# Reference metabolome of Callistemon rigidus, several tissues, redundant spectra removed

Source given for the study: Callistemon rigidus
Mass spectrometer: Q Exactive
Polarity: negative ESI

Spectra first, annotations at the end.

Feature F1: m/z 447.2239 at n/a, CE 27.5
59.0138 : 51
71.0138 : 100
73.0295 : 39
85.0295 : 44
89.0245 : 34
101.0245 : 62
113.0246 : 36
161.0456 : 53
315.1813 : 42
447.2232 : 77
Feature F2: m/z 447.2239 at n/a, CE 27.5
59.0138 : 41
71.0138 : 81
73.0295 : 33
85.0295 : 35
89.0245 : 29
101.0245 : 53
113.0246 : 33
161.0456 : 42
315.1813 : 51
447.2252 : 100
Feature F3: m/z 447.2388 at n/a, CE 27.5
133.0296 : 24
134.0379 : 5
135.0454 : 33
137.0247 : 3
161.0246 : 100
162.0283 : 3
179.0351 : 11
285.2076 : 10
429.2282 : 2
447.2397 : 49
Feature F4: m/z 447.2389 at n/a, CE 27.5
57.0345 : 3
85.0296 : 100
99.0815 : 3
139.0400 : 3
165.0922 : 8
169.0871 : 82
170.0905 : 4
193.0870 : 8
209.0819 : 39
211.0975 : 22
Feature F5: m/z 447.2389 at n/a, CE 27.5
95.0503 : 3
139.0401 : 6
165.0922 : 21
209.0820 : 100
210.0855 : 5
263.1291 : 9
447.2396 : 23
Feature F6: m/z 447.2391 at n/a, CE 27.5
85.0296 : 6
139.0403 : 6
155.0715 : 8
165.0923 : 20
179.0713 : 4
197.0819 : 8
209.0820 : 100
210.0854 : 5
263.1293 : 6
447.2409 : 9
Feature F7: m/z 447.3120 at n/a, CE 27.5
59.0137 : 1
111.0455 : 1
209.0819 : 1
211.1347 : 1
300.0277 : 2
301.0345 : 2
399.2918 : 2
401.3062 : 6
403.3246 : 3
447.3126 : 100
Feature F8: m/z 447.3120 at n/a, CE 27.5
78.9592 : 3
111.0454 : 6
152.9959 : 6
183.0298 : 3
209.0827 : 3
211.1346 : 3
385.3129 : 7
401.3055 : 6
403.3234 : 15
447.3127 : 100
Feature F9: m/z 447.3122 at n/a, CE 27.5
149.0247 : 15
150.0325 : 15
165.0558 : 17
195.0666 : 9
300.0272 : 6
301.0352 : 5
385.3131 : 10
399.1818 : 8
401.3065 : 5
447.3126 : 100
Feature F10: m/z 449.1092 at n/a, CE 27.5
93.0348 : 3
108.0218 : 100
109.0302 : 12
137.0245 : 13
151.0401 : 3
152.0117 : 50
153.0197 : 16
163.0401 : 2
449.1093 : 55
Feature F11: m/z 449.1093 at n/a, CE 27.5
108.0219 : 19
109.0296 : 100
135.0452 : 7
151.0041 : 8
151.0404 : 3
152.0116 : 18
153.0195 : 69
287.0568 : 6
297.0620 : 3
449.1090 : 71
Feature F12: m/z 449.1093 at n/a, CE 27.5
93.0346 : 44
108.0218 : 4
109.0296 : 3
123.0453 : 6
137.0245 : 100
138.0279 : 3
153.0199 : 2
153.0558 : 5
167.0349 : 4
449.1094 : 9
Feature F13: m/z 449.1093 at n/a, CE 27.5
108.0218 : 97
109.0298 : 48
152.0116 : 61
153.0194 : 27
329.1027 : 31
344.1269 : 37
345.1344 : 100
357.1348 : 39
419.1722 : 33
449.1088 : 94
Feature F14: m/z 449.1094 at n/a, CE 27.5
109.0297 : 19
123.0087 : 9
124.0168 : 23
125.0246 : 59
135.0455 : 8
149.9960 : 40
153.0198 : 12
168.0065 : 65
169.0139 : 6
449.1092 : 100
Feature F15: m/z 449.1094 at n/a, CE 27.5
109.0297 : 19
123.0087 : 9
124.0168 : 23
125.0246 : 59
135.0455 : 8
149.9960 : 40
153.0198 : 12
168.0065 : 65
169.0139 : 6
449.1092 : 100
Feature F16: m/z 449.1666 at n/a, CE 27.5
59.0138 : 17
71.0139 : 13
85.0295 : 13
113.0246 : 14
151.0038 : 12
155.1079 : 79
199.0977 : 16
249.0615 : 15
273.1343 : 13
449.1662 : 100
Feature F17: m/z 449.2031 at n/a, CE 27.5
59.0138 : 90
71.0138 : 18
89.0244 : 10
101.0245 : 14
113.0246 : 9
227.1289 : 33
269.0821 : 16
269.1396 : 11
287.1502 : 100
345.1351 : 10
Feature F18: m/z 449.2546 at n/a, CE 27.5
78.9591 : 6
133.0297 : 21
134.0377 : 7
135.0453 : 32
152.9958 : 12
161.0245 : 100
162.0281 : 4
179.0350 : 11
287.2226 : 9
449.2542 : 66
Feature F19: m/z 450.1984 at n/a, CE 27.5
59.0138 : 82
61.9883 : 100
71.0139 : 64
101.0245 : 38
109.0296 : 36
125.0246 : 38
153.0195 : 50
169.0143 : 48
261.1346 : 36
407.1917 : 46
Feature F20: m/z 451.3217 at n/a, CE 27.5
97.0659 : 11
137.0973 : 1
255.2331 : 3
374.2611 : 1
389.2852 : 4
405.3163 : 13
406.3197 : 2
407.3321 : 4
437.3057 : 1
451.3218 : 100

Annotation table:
F1 (447.2239): Ion C21H35O10-, likely [M-H]- of C21H36O10; structure open.
F2 (447.2239): Ion C21H35O10-, likely [M-H]- of C21H36O10; structure open.
F3 (447.2388): Ion C25H35O7-, likely [M-H]- of C25H36O7; structure open. (p = 0.99)
F4 (447.2389): Ion C25H35O7-, likely [M-H]- of C25H36O7; structure open. (p = 0.92)
F5 (447.2389): Ion C25H35O7-, likely [M-H]- of C25H36O7; structure open.
Possible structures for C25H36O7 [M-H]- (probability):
  COC1=C(C)C(=O)C(C(c2c(O)c(C)c(O)c(C(=O)C(C)C)c2O)C(C)C)C(O)C1(C)C 0.11
  Cc1c(O)c(C(=O)C(C)C)c(O)c(C(C2=C(O)C(C)(C)C(O)C(C)(C)C2=O)C(C)C)c1O (in silico) 0.07
  not listed 0.82
F6 (447.2391): Ion C25H35O7-, likely [M-H]- of C25H36O7; structure open. (p = 0.98).
Possible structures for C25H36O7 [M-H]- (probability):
  COC1=C(C)C(=O)C(C(c2c(O)c(C)c(O)c(C(=O)C(C)C)c2O)C(C)C)C(O)C1(C)C 0.11
  Cc1c(O)c(C(=O)C(C)C)c(O)c(C(C2=C(O)C(C)(C)C(O)C(C)(C)C2=O)C(C)C)c1O (in silico) 0.07
  not listed 0.82
F7 (447.3120): The ion is C27H43O5-. (p = 0.96)
F8 (447.3120): The ion is C27H43O5-. (p = 0.98)
F9 (447.3122): The ion is C27H43O5-.
F10 (449.1092): Ion C21H21O11-, likely [M-H]- of C21H22O11; structure open. (p = 0.99)
F11 (449.1093): Ion C21H21O11-, likely [M-H]- of C21H22O11; structure open.
Possible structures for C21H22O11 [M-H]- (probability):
  O=C(OCC1OC2OCC(c3ccc(O)c(O)c3)OC2C(O)C1O)c1ccc(O)c(O)c1 (in silico) 0.05
  OCC1OC2OC3C(c4ccc(O)c(O)c4)Oc4cc(O)cc(O)c4C3OC2C(O)C1O 0.05
  not listed 0.90
F12 (449.1093): Ion C21H21O11-, likely [M-H]- of C21H22O11; structure open. (p = 0.99)
F13 (449.1093): Ion C21H21O11-, likely [M-H]- of C21H22O11; structure open. (p = 0.97)
F14 (449.1094): Ion C21H21O11-, likely [M-H]- of C21H22O11; structure open. (p = 1.00)
F15 (449.1094): Ion C21H21O11-, likely [M-H]- of C21H22O11; structure open.
F16 (449.1666): The ion is C19H29O12-. (p = 1.00)
F17 (449.2031): The ion is C20H33O11-. (p = 0.99)
F18 (449.2546): Ion C25H37O7-, likely [M-H]- of C25H38O7; structure open. Likely class: Cinnamic acids and derivatives.
F19 (450.1984): The ion is best explained as C19H32NO11-.
F20 (451.3217): The ion is C30H43O3-. (p = 1.00)
